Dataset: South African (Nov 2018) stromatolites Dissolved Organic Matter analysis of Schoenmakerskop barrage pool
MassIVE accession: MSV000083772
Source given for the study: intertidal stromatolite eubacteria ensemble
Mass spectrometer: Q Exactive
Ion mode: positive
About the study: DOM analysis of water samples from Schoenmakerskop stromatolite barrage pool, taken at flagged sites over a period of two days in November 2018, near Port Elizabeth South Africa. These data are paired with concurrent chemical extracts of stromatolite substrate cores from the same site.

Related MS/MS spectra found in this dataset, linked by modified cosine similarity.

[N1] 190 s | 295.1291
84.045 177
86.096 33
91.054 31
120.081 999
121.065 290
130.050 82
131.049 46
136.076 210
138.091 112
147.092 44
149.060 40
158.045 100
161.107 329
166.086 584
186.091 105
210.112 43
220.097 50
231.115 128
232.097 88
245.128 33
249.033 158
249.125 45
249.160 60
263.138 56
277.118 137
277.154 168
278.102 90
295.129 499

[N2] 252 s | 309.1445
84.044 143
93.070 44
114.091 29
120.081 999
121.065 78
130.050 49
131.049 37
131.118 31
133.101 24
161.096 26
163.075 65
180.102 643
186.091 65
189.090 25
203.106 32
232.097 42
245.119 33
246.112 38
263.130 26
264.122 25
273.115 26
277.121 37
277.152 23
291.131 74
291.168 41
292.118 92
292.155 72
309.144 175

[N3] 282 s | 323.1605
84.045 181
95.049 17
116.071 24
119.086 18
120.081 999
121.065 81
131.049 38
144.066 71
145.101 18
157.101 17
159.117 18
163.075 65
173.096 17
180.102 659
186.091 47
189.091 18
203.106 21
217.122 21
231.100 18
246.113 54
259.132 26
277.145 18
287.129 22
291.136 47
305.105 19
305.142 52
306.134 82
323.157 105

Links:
N2 - N1: 14.015 (+CH2)
N3 - N2: 14.016 (+CH2)

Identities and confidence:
N1: C14H18N2O5, seen as [M+H]+; assigned to Glutamylphenylalanine, NC(CCC(=O)NC(Cc1ccccc1)C(=O)O)C(=O)O.
N2: C15H21N2O5+; most likely C15H20N2O5 as [M+H]+. No structure assigned. Class: Carboxylic acids and derivatives.
N3: Ion formula C16H23N2O5+; adduct and structure open. Class: Carboxylic acids and derivatives.
